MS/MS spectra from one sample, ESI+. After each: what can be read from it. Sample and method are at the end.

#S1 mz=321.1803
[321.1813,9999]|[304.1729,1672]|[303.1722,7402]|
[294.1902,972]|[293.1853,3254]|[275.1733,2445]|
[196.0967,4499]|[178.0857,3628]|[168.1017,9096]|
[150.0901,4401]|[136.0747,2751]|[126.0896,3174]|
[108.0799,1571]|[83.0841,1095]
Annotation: C17H25N2O4+; most likely C17H24N2O4 as [M+H]+. No structure assigned. RT = 208 s.
Annotated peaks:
  108.0799 C7H10N+
  136.0747 C8H10NO+
  150.0901 C9H12NO+
  168.1017 C9H14NO2+
  178.0857 C10H12NO2+
  196.0967 C10H14NO3+
  275.1733 C16H23N2O2+ loss of CH2O2
  293.1853 C16H25N2O3+ loss of CO
  321.1813 C17H25N2O4+ precursor

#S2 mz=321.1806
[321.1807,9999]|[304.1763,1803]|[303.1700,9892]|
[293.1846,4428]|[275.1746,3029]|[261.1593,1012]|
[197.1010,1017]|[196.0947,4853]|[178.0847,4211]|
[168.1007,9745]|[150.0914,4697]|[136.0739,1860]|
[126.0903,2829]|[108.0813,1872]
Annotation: C17H25N2O4+; most likely C17H24N2O4 as [M+H]+. No structure assigned. RT = 209 s.
Annotated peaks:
  108.0813 C7H10N+
  126.0903 C7H12NO+
  150.0914 C9H12NO+
  168.1007 C9H14NO2+
  178.0847 C10H12NO2+
  261.1593 C15H21N2O2+ loss of C2H4O2
  275.1746 C16H23N2O2+ loss of CH2O2
  293.1846 C16H25N2O3+ loss of CO
  303.1700 C17H23N2O3+ loss of H2O
  321.1807 C17H25N2O4+ precursor

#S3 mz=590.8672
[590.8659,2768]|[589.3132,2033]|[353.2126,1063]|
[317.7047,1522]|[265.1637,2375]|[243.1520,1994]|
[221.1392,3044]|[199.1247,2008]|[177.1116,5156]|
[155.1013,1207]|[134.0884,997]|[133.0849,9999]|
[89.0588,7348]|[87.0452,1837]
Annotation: No annotation. RT = 214 s

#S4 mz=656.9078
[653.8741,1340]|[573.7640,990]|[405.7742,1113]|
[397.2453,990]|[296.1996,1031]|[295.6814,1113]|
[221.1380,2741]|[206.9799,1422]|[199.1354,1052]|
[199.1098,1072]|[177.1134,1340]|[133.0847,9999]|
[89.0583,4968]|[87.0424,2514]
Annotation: No annotation. RT = 220 s

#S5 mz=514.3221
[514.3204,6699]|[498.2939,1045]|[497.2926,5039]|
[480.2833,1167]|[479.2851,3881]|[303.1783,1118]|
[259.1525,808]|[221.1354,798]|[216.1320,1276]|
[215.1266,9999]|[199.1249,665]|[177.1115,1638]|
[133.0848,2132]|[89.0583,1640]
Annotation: C23H48NO11+; most likely C23H44O11 as [M+NH4]+. No structure assigned. RT = 227 s.
Possible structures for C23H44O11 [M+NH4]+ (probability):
  0.20 O=C(O)CCCCCCCC(=O)OCCOCCOCCOCCOCCOCCOCCO (in silico)
  0.80 something else
Annotated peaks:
  133.0848 C6H13O3+
  177.1115 C8H17O4+
  215.1266 C11H19O4+
  259.1525 C13H23O5+
  479.2851 C23H43O10+ loss of H2O + NH3
  497.2926 C23H45O11+ loss of NH3
  514.3204 C23H48NO11+ precursor

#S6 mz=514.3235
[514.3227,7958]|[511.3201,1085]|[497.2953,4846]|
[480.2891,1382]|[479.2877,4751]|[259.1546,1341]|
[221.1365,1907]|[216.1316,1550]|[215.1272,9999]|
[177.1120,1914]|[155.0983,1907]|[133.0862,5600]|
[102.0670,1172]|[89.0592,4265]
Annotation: C23H48NO11+; most likely C23H44O11 as [M+NH4]+. No structure assigned. RT = 227 s.
Possible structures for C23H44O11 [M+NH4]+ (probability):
  0.20 O=C(O)CCCCCCCC(=O)OCCOCCOCCOCCOCCOCCOCCO (in silico)
  0.80 something else
Annotated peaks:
  89.0592 C4H9O2+
  133.0862 C6H13O3+
  177.1120 C8H17O4+
  215.1272 C11H19O4+
  221.1365 C10H21O5+
  259.1546 C16H21NO2+•
  497.2953 C23H45O11+ loss of NH3
  514.3227 C23H48NO11+ precursor

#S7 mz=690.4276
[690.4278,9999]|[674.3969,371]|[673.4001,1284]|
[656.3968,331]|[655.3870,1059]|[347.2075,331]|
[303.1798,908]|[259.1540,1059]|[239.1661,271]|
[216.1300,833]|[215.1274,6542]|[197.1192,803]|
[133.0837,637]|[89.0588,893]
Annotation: C31H64NO15+; most likely C31H60O15 as [M+NH4]+. No structure assigned. RT = 236 s.
Possible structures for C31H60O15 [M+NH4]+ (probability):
  0.19 O=C(O)CCCCCCCC(=O)OCCOCCOCCOCCOCCOCCOCCOCCOCCOCCOCCO (in silico)
  0.81 something else
Annotated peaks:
  89.0588 C4H9O2+
  197.1192 C14H15N+•
  215.1274 C11H19O4+
  259.1540 C13H23O5+
  303.1798 C15H27O6+
  655.3870 C31H59O14+ loss of H2O + NH3
  673.4001 C31H61O15+ loss of NH3
  674.3969 C30H60NO15+ loss of CH4
  690.4278 C31H64NO15+ precursor

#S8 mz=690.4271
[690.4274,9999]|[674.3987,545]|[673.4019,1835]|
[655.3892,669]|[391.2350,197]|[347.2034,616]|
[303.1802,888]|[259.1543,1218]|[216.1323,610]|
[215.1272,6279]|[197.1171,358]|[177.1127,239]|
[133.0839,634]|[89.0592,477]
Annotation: C31H64NO15+; most likely C31H60O15 as [M+NH4]+. No structure assigned. RT = 236 s.
Possible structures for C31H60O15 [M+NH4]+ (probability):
  0.19 O=C(O)CCCCCCCC(=O)OCCOCCOCCOCCOCCOCCOCCOCCOCCOCCOCCO (in silico)
  0.81 something else
Annotated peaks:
  89.0592 C4H9O2+
  197.1171 C11H17O3+
  215.1272 C11H19O4+
  259.1543 C13H23O5+
  303.1802 C15H27O6+
  347.2034 C17H31O7+
  655.3892 C31H59O14+ loss of H2O + NH3
  673.4019 C31H61O15+ loss of NH3
  690.4274 C31H64NO15+ precursor

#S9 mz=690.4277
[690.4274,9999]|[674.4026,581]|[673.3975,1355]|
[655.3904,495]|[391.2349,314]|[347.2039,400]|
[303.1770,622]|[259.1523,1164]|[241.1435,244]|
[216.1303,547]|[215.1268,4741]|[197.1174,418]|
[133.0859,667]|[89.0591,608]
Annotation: C31H64NO15+; most likely C31H60O15 as [M+NH4]+. No structure assigned. RT = 237 s.
Possible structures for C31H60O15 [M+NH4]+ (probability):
  0.19 O=C(O)CCCCCCCC(=O)OCCOCCOCCOCCOCCOCCOCCOCCOCCOCCOCCO (in silico)
  0.81 something else
Annotated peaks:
  89.0591 C4H9O2+
  133.0859 C6H13O3+
  197.1174 C11H17O3+
  215.1268 C11H19O4+
  241.1435 C13H21O4+
  259.1523 C13H23O5+
  347.2039 C17H31O7+
  655.3904 C31H59O14+ loss of H2O + NH3
  673.3975 C31H61O15+ loss of NH3
  690.4274 C31H64NO15+ precursor

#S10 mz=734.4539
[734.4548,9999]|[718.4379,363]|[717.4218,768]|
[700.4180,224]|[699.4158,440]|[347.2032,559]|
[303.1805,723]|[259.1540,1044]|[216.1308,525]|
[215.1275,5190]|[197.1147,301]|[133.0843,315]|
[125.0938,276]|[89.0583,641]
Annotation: C33H68NO16+; most likely C33H64O16 as [M+NH4]+. No structure assigned. RT = 239 s.
Possible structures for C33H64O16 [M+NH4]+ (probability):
  0.19 O=C(O)CCCCCCCC(=O)OCCOCCOCCOCCOCCOCCOCCOCCOCCOCCOCCOCCO (in silico)
  0.81 something else
Annotated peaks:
  89.0583 C4H9O2+
  215.1275 C11H19O4+
  259.1540 C13H23O5+
  303.1805 C15H27O6+
  347.2032 C17H31O7+
  699.4158 C33H63O15+ loss of H2O + NH3
  717.4218 C33H65O16+ loss of NH3
  734.4548 C33H68NO16+ precursor

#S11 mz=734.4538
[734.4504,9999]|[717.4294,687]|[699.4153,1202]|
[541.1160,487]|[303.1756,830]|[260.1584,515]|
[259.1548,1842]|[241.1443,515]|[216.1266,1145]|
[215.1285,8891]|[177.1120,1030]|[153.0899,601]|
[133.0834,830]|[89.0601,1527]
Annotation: Ion formula C33H68NO16+; adduct and structure open. RT = 240 s.
Annotated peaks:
  89.0601 C4H9O2+
  153.0899 C9H13O2+
  177.1120 C8H17O4+
  215.1285 C14H17NO+•
  259.1548 C16H21NO2+•
  699.4153 C33H63O15+ loss of H2O + NH3
  734.4504 C33H68NO16+ precursor

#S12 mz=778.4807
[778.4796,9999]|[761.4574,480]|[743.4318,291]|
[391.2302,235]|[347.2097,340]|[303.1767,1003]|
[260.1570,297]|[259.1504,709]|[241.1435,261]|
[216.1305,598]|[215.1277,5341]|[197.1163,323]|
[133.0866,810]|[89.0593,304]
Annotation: C35H72NO17+; most likely C35H68O17 as [M+NH4]+. No structure assigned. RT = 241 s.
Possible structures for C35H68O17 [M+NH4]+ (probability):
  0.20 O=C(O)CCCCCCCC(=O)OCCOCCOCCOCCOCCOCCOCCOCCOCCOCCOCCOCCOCCO (in silico)
  0.80 something else
Annotated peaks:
  89.0593 C4H9O2+
  197.1163 C11H17O3+
  215.1277 C11H19O4+
  241.1435 C13H21O4+
  391.2302 C19H35O8+
  778.4796 C35H72NO17+ precursor

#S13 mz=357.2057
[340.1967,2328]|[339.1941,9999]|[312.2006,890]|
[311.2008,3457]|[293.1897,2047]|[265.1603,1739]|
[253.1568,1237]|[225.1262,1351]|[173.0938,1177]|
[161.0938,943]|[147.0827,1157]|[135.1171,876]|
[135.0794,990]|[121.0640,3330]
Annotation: Ion formula C22H29O4+; adduct and structure open. Likely class: Steroids and steroid derivatives. RT = 246 s.
Annotated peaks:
  121.0640 C8H9O+
  135.0794 C9H11O+
  135.1171 C10H15+
  225.1262 C16H17O+
  253.1568 C18H21O+
  293.1897 C21H25O+ loss of CH2O2 + H2O
  311.2008 C21H27O2+ loss of CH2O2
  339.1941 C22H27O3+ loss of H2O

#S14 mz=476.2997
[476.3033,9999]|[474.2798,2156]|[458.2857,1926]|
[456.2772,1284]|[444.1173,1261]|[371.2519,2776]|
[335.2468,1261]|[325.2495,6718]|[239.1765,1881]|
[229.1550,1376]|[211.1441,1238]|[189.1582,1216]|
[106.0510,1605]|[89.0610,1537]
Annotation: Not annotated. RT = 253 s

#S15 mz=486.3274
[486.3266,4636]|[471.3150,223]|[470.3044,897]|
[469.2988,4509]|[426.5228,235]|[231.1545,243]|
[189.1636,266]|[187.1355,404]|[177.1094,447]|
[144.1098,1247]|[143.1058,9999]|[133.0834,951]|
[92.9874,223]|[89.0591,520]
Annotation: C22H48NO10+; most likely C22H44O10 as [M+NH4]+. No structure assigned. RT = 256 s.
Possible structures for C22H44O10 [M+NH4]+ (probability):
  0.45 CCCCCC(=O)OCCOCCOCCOCCOCCOCCOCCOCCO
  0.55 something else
Annotated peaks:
  89.0591 C4H9O2+
  143.1058 C8H15O2+
  469.2988 C22H45O10+ loss of NH3
  486.3266 C22H48NO10+ precursor

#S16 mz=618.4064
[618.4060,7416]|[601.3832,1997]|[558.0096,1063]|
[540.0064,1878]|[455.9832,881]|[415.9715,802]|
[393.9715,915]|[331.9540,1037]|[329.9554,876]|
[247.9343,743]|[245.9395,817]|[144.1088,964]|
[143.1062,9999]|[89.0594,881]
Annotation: C28H60NO13+; most likely C28H56O13 as [M+NH4]+. No structure assigned. RT = 261 s.
Possible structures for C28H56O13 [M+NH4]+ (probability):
  0.50 CCCCCC(=O)OCCOCCOCCOCCOCCOCCOCCOCCOCCOCCOCCO
  0.10 CCC(C)(C)C(=O)OCCOCCOCCOCCOCCOCCOCCOCCOCCOCCOCCO
  0.40 something else
Annotated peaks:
  89.0594 C4H9O2+
  143.1062 C8H15O2+
  618.4060 C28H60NO13+ precursor

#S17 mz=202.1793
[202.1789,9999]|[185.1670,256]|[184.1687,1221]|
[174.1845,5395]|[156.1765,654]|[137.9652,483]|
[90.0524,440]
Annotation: C11H24NO2+; most likely C11H23NO2 as [M+H]+. No structure assigned. RT = 261 s.
Possible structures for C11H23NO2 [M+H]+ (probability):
  0.18 CCCCCCCCN(C=O)CCO (in silico)
  0.82 something else
Annotated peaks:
  174.1845 C10H24NO+ loss of CO
  184.1687 C11H22NO+ loss of H2O
  202.1789 C11H24NO2+ precursor

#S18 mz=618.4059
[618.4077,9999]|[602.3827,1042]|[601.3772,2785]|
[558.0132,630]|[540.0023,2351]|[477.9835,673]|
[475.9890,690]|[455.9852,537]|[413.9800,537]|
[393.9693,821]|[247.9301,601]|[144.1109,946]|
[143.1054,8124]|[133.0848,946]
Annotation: C28H60NO13+; most likely C28H56O13 as [M+NH4]+. No structure assigned. RT = 262 s.
Possible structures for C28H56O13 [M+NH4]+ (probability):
  0.50 CCCCCC(=O)OCCOCCOCCOCCOCCOCCOCCOCCOCCOCCOCCO
  0.10 CCC(C)(C)C(=O)OCCOCCOCCOCCOCCOCCOCCOCCOCCOCCOCCO
  0.40 something else
Annotated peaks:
  133.0848 C6H13O3+
  143.1054 C8H15O2+
  601.3772 C28H57O13+ loss of NH3
  618.4077 C28H60NO13+ precursor

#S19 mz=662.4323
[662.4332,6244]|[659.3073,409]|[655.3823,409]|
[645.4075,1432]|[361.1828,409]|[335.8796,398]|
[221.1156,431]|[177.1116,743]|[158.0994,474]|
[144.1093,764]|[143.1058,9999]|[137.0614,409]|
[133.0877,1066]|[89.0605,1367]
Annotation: Ion formula C30H64NO14+; adduct and structure open. RT = 265 s.
Annotated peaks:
  133.0877 C9H11N+•
  143.1058 C8H15O2+
  177.1116 C8H17O4+
  221.1156 C13H17O3+
  361.1828 C17H29O8+
  662.4332 C30H64NO14+ precursor

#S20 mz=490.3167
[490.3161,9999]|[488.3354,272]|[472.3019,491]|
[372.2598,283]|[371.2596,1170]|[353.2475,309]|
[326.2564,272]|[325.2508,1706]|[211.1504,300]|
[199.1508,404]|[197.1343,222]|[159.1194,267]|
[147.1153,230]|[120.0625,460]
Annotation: Ion formula C28H44NO6+; adduct and structure open. Likely class: Steroids and steroid derivatives. RT = 269 s.
Annotated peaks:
  147.1153 C11H15+
  325.2508 C23H33O+
  353.2475 C24H33O2+
  371.2596 C27H33N+•
  472.3019 C28H42NO5+ loss of H2O
  490.3161 C28H44NO6+ precursor

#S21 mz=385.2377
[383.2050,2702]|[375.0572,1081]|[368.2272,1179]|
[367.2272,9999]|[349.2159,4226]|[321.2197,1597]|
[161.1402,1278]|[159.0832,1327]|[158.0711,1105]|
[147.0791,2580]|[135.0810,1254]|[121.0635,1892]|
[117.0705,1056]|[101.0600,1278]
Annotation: Ion formula C24H33O4+; adduct and structure open. RT = 274 s.
Possible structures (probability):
  0.07 Dehydrocholic acid, CC(CCC(=O)O)C1CCC2C3C(=O)CC4CC(=O)CCC4(C)C3CC(=O)C12C as [M+H-H2O]+
  0.03 Cattienoid A, CC(=O)C1CC(O)C2(C)C3=C(C=C4C=CC(=O)OC(C)(C)C4CC3)CCC12C as [M+H]+
  0.90 something else
Annotated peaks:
  101.0600 C5H9O2+
  121.0635 C8H9O+
  147.0791 C10H11O+
  158.0711 C11H10O+•
  321.2197 C23H29O+ loss of CH2O2 + H2O
  349.2159 C24H29O2+ loss of 2 H2O
  367.2272 C24H31O3+ loss of H2O

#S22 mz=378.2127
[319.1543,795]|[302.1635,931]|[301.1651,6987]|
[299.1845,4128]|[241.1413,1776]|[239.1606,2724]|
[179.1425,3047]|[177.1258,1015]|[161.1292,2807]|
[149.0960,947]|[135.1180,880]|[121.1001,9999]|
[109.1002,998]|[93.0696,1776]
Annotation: C17H32NO8+; most likely C17H28O8 as [M+NH4]+. No structure assigned. Likely class: Carboxylic acids and derivatives. RT = 278 s.
Possible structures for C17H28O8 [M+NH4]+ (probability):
  0.14 [5-acetyloxy-3,3-bis(2-acetyloxyethyl)pentyl] acetate, CC(=O)OCCC(CCOC(C)=O)(CCOC(C)=O)CCOC(C)=O
  0.11 4,6,8-triacetyloxynonan-2-yl acetate, CC(=O)OC(C)CC(CC(CC(C)OC(C)=O)OC(C)=O)OC(C)=O
  0.06 [(2R,3R,4R,5S)-3,4,5-triacetyloxynonan-2-yl] acetate, CCCCC(OC(C)=O)C(OC(C)=O)C(OC(C)=O)C(C)OC(C)=O
  0.03 CC(=O)OCC(CCCCCC(COC(C)=O)OC(C)=O)OC(C)=O (in silico)
  0.66 something else
Annotated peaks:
  93.0696 C7H9+
  109.1002 C8H13+
  121.1001 C9H13+
  149.0960 C10H13O+
  177.1258 C12H17O+
  179.1425 C12H19O+
  241.1413 C13H21O4+
  299.1845 C16H27O5+ loss of CH5NO3
  301.1651 C15H25O6+ loss of C2H7NO2

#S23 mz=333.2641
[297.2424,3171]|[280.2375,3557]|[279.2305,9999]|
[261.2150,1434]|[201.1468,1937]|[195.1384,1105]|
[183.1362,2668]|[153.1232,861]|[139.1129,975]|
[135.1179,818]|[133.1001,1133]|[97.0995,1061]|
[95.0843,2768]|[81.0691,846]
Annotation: C18H37O5+; most likely C18H36O5 as [M+H]+. No structure assigned. Likely class: Fatty Acyls. RT = 285 s.
Possible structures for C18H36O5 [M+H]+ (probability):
  0.09 10,11,12-trihydroxyoctadecanoic acid, CCCCCCC(O)C(O)C(O)CCCCCCCCC(=O)O
  0.04 9,11,12-trihydroxyoctadecanoic acid, CCCCCCC(O)C(O)CC(O)CCCCCCCC(=O)O
  0.04 9,10,12-trihydroxyoctadecanoic acid, CCCCCCC(O)CC(O)C(O)CCCCCCCC(=O)O
  0.03 Isophloionolic acid, O=C(O)CCCCCCCC(O)C(O)CCCCCCCCO
  0.80 something else
Annotated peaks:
  81.0691 C6H9+
  95.0843 C7H11+
  133.1001 C10H13+
  183.1362 C11H19O2+
  201.1468 C11H21O3+
  279.2305 C18H31O2+ loss of 3 H2O
  297.2424 C18H33O3+ loss of 2 H2O

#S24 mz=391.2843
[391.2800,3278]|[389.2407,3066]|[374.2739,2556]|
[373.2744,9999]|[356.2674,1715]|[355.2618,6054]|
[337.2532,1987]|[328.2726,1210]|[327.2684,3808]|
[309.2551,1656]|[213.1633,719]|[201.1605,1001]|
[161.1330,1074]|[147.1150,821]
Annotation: Ion formula C24H39O4+; adduct and structure open. Likely class: Steroids and steroid derivatives. RT = 291 s.
Annotated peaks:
  213.1633 C16H21+
  309.2551 C23H33+ loss of CH6O4
  327.2684 C23H35O+ loss of CH2O2 + H2O
  337.2532 C24H33O+ loss of 3 H2O
  355.2618 C24H35O2+ loss of 2 H2O
  373.2744 C24H37O3+ loss of H2O
  391.2800 C24H39O4+ precursor

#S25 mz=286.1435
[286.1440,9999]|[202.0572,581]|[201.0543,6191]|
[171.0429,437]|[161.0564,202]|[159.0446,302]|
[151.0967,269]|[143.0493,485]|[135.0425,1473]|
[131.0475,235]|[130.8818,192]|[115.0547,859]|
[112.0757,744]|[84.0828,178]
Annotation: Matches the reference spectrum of Piperine. Formula C17H19NO3, ion [M+H]+, structure O=C(C=CC=Cc1ccc2c(c1)OCO2)N1CCCCC1. Class: Alkaloids and derivatives. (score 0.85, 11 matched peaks). RT = 297 s.
Annotated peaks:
  112.0757 C6H10NO+ (*C(=O)N1CCCCC1)
  115.0547 C9H7+
  143.0493 C10H7O+
  171.0429 C11H7O2+
  201.0543 C12H9O3+ (*C(=O)C=CC=Cc1ccc2c(c1)OCO2)
  286.1440 C17H20NO3+ precursor

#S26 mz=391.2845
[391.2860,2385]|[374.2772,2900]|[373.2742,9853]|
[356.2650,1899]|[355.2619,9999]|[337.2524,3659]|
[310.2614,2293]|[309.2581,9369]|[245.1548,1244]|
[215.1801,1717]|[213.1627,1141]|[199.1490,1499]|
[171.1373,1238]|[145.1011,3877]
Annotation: Tentative: 12-Ketolithocholic acid (C24H38O4, [M+H]+), CC(CCC(=O)O)C1CCC2C3CCC4CC(O)CCC4(C)C3CC(=O)C12C, or a close isomer. Belongs to Lipids and lipid-like molecules / Steroids and steroid derivatives. RT = 303 s.
Annotated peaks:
  145.1011 C11H13+
  213.1627 C16H21+
  309.2581 C23H33+ loss of CH6O4
  337.2524 C24H33O+ loss of 3 H2O
  355.2619 C24H35O2+ loss of 2 H2O
  373.2742 C24H37O3+ loss of H2O
  391.2860 C24H39O4+ precursor

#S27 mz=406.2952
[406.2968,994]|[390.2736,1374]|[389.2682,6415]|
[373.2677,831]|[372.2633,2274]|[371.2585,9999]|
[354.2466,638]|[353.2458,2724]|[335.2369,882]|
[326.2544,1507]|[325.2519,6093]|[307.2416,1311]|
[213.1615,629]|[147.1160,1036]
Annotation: Ion formula C24H40NO4+; adduct and structure open. Likely class: Steroids and steroid derivatives. RT = 306 s.
Annotated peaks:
  147.1160 C11H15+
  307.2416 C23H31+ loss of CH9NO4
  325.2519 C23H33O+ loss of CH7NO3
  335.2369 C24H31O+ loss of H9NO3
  353.2458 C24H33O2+ loss of 2 H2O + NH3
  371.2585 C24H35O3+ loss of H2O + NH3
  389.2682 C24H37O4+ loss of NH3
  406.2968 C24H40NO4+ precursor

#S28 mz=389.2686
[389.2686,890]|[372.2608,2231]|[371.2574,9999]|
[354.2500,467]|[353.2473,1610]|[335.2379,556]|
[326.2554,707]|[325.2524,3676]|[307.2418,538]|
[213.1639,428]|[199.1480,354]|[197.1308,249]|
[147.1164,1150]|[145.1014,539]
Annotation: Ion formula C24H37O4+; adduct and structure open. Likely class: Steroids and steroid derivatives. May be an in-source fragment. RT = 307 s.
Annotated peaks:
  145.1014 C11H13+
  147.1164 C11H15+
  213.1639 C16H21+
  307.2418 C23H31+ loss of CH6O4
  325.2524 C23H33O+ loss of CH2O2 + H2O
  353.2473 C24H33O2+ loss of 2 H2O
  371.2574 C24H35O3+ loss of H2O
  389.2686 C24H37O4+ precursor

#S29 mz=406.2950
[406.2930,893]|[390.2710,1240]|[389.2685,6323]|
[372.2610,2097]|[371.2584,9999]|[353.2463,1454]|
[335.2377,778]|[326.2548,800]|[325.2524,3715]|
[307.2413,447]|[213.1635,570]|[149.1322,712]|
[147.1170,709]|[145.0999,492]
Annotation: Ion formula C24H40NO4+; adduct and structure open. Likely class: Steroids and steroid derivatives. RT = 307 s.
Annotated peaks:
  145.0999 C11H13+
  147.1170 C11H15+
  149.1322 C11H17+
  213.1635 C16H21+
  307.2413 C23H31+ loss of CH9NO4
  325.2524 C23H33O+ loss of CH7NO3
  335.2377 C24H31O+ loss of H9NO3
  353.2463 C24H33O2+ loss of 2 H2O + NH3
  371.2584 C24H35O3+ loss of H2O + NH3
  389.2685 C24H37O4+ loss of NH3
  406.2930 C24H40NO4+ precursor

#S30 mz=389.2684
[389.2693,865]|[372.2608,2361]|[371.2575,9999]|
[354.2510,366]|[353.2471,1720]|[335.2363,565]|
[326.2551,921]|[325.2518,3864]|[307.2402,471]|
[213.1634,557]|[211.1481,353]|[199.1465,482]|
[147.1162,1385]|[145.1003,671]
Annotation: Ion formula C24H37O4+; adduct and structure open. Likely class: Steroids and steroid derivatives. RT = 308 s.
Annotated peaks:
  145.1003 C11H13+
  147.1162 C11H15+
  199.1465 C15H19+
  213.1634 C16H21+
  307.2402 C23H31+ loss of CH6O4
  325.2518 C23H33O+ loss of CH2O2 + H2O
  335.2363 C24H31O+ loss of 3 H2O
  353.2471 C24H33O2+ loss of 2 H2O
  371.2575 C24H35O3+ loss of H2O
  389.2693 C24H37O4+ precursor

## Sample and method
Source: Homo sapiens
Mass spectrometer: maXis impact HD
Method: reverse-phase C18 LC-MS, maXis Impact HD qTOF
Extract: 90% ethanol-water
Material: stool (fecal swab)
Study: American Gut Phase 1 - Metabolomics
